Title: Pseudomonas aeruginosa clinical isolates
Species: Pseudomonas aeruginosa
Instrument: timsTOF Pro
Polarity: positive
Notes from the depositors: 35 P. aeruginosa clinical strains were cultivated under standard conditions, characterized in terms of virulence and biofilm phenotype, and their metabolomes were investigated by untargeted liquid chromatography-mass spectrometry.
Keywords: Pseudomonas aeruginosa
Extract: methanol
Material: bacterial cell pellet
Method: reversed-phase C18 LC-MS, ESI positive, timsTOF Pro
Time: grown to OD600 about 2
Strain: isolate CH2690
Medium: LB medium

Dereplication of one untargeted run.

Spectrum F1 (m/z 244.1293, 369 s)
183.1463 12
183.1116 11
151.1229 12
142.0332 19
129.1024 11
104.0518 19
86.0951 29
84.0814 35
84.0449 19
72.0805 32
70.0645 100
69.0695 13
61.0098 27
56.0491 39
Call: Ion formula C10H18N3O4+; adduct and structure open. Possibly formed in the source. Confidence 1.00.

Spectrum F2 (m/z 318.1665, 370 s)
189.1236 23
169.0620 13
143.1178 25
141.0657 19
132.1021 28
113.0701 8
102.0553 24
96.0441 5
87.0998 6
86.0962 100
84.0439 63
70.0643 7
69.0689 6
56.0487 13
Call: C13H24N3O6+; most likely C13H23N3O6 as [M+H]+. No structure assigned. Class: Carboxylic acids and derivatives. Confidence 0.96.
Ranked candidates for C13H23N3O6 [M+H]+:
  Glu-Gly-Leu, CC(C)CC(NC(=O)CNC(=O)C(N)CCC(=O)O)C(=O)O: 0.16
  Glu-Gly-Ile, CCC(C)C(NC(=O)CNC(=O)C(N)CCC(=O)O)C(=O)O: 0.08
  none of these: 0.76

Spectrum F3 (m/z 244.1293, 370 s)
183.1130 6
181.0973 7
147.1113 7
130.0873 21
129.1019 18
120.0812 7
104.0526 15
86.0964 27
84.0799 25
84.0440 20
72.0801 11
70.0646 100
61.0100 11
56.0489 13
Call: Ion formula C10H18N3O4+; adduct and structure open. Possibly formed in the source. Confidence 1.00.

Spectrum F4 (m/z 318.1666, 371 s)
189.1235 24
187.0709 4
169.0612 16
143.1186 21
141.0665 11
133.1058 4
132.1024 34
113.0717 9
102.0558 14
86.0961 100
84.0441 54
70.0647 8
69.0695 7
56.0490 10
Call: C13H24N3O6+; most likely C13H23N3O6 as [M+H]+. No structure assigned. Class: Carboxylic acids and derivatives. Confidence 0.97.
Ranked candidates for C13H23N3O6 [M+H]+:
  Glu-Gly-Leu, CC(C)CC(NC(=O)CNC(=O)C(N)CCC(=O)O)C(=O)O: 0.16
  Glu-Gly-Ile, CCC(C)C(NC(=O)CNC(=O)C(N)CCC(=O)O)C(=O)O: 0.08
  none of these: 0.76

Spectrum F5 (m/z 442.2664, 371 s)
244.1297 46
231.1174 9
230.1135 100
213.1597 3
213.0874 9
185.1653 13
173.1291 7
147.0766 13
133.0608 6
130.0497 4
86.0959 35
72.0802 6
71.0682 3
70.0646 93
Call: C20H36N5O6+; most likely C20H35N5O6 as [M+H]+. No structure assigned. Confidence 0.93.
Ranked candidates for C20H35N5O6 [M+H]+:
  CCC(C)C(N)C(=O)NC(C(=O)N1CCCC1C(=O)NC(CC(N)=O)C(=O)O)C(C)C (in silico): 0.08
  CC(C)CC(N)C(=O)NC(C(=O)N1CCCC1C(=O)NC(CC(N)=O)C(=O)O)C(C)C (in silico): 0.04
  none of these: 0.88

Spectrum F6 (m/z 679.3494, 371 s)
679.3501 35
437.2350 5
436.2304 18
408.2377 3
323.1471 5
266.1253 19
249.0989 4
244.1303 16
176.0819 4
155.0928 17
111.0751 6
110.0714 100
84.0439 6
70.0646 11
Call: C29H47N10O9+; most likely C29H46N10O9 as [M+H]+. No structure assigned. Confidence 0.93.
Ranked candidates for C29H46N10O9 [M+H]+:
  CC(C)CC(NC(=O)CNC(=O)C(CCC(N)=O)NC(=O)C(N)Cc1cnc[nH]1)C(=O)N1CCCC1C(=O)NC(CCC(N)=O)C(=O)O: 0.23
  CCC(C)C(NC(=O)CNC(=O)C(CCC(N)=O)NC(=O)C(N)Cc1cnc[nH]1)C(=O)N1CCCC1C(=O)NC(CCC(N)=O)C(=O)O (in silico): 0.07
  none of these: 0.70

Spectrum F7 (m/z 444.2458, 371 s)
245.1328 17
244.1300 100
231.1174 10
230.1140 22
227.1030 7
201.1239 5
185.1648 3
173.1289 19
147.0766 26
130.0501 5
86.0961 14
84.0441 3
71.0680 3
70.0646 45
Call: C19H34N5O7+; most likely C19H33N5O7 as [M+H]+. No structure assigned. Confidence 0.95.
Ranked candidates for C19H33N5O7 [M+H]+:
  CCC(C)C(NC(=O)C(N)CO)C(=O)N1CCCC1C(=O)NC(CCC(N)=O)C(=O)O (in silico): 0.09
  CC(C)CC(NC(=O)C(N)CO)C(=O)N1CCCC1C(=O)NC(CCC(N)=O)C(=O)O (in silico): 0.06
  none of these: 0.85

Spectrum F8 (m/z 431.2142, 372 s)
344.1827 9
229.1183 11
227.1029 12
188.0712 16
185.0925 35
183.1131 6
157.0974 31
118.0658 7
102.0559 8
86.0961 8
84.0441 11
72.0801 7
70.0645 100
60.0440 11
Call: C18H31N4O8+; most likely C18H30N4O8 as [M+H]+. No structure assigned. Confidence 0.99.
Ranked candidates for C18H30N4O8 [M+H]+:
  CC(C)C(NC(=O)C(CCC(=O)O)NC(=O)C1CCCN1C(=O)C(N)CO)C(=O)O (in silico): 0.18
  none of these: 0.82
